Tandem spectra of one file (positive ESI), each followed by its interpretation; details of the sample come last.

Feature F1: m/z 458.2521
458.2511	9% [C26H36NO6+ precursor]
289.1622	11%
288.1588	100% [C17H22NO3+]
270.1484	27% [C17H20NO2+]
252.1378	6% [C17H18NO+]
230.2474	11%
176.0703	32% [C10H10NO2+]
158.0599	6% [C10H8NO+]
150.0547	9% [C8H8NO2+]
113.0959	18% [C7H13O+]
95.0854	33% [C7H11+]
81.0698	5% [C6H9+]
-> Composition C26H36NO6+; not identified further. Confidence 0.94. Elutes at 5.6 min.

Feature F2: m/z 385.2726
385.2731	74% [C25H37O3+ precursor]
367.2623	48% [C25H35O2+ loss of H2O]
231.1376	35% [C15H19O2+]
215.1790	41% [C16H23+]
159.1166	40% [C12H15+]
149.1322	55% [C11H17+]
147.1166	41% [C11H15+]
145.1009	36% [C11H13+]
135.1166	60% [C10H15+]
133.1009	37% [C10H13+]
121.1010	67%
119.0853	54% [C9H11+]
109.1010	68% [C8H13+]
107.0854	98% [C8H11+]
105.0698	35% [C8H9+]
95.0854	100% [C7H11+]
93.0698	64% [C7H9+]
81.0698	89% [C6H9+]
-> Composition C25H37O3+; not identified further. Confidence 1.00. Elutes at 5.6 min.

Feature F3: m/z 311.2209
293.2107	61% [C18H29O3+ loss of H2O]
292.2629	70%
275.2005	100% [C18H27O2+ loss of 2 H2O]
177.1272	32% [C12H17O+]
159.1165	45% [C12H15+]
137.0595	57% [C8H9O2+]
135.1166	37% [C10H15+]
133.1009	33% [C10H13+]
121.1009	37%
119.0854	31% [C9H11+]
109.0646	37% [C7H9O+]
107.0854	44% [C8H11+]
105.0697	34% [C8H9+]
99.0803	37% [C6H11O+]
95.0854	61% [C7H11+]
93.0697	44% [C7H9+]
81.0698	86% [C6H9+]
67.0543	32% [C5H7+]
-> Composition C18H31O4+; not identified further. Confidence 1.00. Elutes at 5.6 min.

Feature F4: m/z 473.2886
473.2894	100% [C28H41O6+ precursor]
455.2775	57% [C28H39O5+ loss of H2O]
437.2680	24% [C28H37O4+ loss of 2 H2O]
433.1884	52%
294.2789	33%
177.1634	27% [C13H21+]
147.1166	21% [C11H15+]
133.1009	22% [C10H13+]
123.1166	21% [C9H15+]
121.1009	23%
109.1011	21% [C8H13+]
107.0853	69% [C8H11+]
95.0854	30% [C7H11+]
93.0697	20% [C7H9+]
85.0283	20% [C4H5O2+]
83.0854	30% [C6H11+]
81.0698	27% [C6H9+]
69.0698	63% [C5H9+]
-> Composition C28H41O6+; not identified further. Confidence 1.00. Elutes at 5.6 min.

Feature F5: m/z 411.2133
411.2133	100% [C23H32NaO5+ precursor]
371.2183	57%
351.1923	12% [C21H28NaO3+ loss of C2H4O2]
272.1702	4%
271.1663	32% [C16H24NaO2+]
231.1715	9% [C14H24NaO+]
182.0785	3%
163.0362	23% [C7H8NaO3+]
147.1166	6% [C11H15+]
105.0697	6% [C8H9+]
95.0854	2% [C7H11+]
83.0102	5% [C2H4NaO2+]
-> Likely formula C23H32O5 ([M+Na]+, ion C23H32NaO5+). Confidence 0.90. Elutes at 5.5 min.

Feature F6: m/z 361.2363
361.2365	30% [C22H33O4+ precursor]
343.2263	47% [C22H31O3+ loss of H2O]
343.1885	25%
235.1317	29% [C14H19O3+]
201.1634	26% [C15H21+]
189.1635	35% [C14H21+]
187.1478	54% [C14H19+]
155.0700	39% [C8H11O3+]
147.1166	33% [C11H15+]
145.1009	33% [C11H13+]
133.1009	25% [C10H13+]
123.0438	59% [C7H7O2+]
119.0853	27% [C9H11+]
109.1010	100% [C8H13+]
107.0853	29% [C8H11+]
95.0854	28% [C7H11+]
95.0490	50% [C6H7O+]
81.0698	34% [C6H9+]
-> Composition C22H33O4+; not identified further. Likely class: Prenol lipids. Confidence 1.00. Elutes at 5.6 min.

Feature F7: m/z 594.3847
594.3848	75% [C30H52N5O7+ precursor]
566.3898	34% [C29H52N5O6+ loss of CO]
481.3008	36% [C24H41N4O6+]
467.2852	22% [C23H39N4O6+]
453.3063	38% [C23H41N4O5+]
439.2904	47% [C22H39N4O5+]
396.2483	14% [C20H34N3O5+]
368.2538	30% [C19H34N3O4+]
283.1648	14% [C14H23N2O4+]
212.1278	29% [C11H18NO3+]
211.1437	16% [C11H19N2O2+]
199.1438	12% [C10H19N2O2+]
194.1173	100% [C11H16NO2+]
157.0969	22% [C7H13N2O2+]
143.0813	13% [C6H11N2O2+]
114.0548	38% [C5H8NO2+]
100.1119	54% [C6H14N+]
58.0653	13% [C3H8N+]
-> Composition C30H52N5O7+; not identified further. Likely class: Peptidomimetics. Confidence 1.00. Elutes at 5.6 min.

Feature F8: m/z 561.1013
561.1010	100% [C29H21O12+ precursor]
544.0943	10%
543.0912	57% [C29H19O11+ loss of H2O]
525.0806	22% [C29H17O10+ loss of 2 H2O]
515.0959	16% [C28H19O10+ loss of CH2O2]
499.1014	23% [C28H19O9+ loss of CH2O3]
498.0886	8%
497.0857	49% [C28H17O9+ loss of CH2O2 + H2O]
481.0909	35% [C28H17O8+ loss of CH4O4]
471.1068	7% [C27H19O8+ loss of C2H2O4]
469.0923	11% [C27H17O8+ loss of C2H4O4]
453.0973	7% [C27H17O7+]
451.0818	7% [C27H15O7+]
325.0336	11% [C17H9O7+]
285.0386	13% [C15H9O6+]
273.0389	25% [C14H9O6+]
271.0597	8% [C15H11O5+]
245.0440	15% [C13H9O5+]
-> Composition C29H21O12+; not identified further. Confidence 0.99. Elutes at 5.6 min.

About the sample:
Sample origin: Alternaria
Mass spectrometer: Q Exactive
Sample: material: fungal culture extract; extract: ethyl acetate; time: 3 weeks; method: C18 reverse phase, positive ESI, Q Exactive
Data set: Chemical and Genetic Fungal Diversity
Keywords: LCMS, ALTERNARIA
Accession: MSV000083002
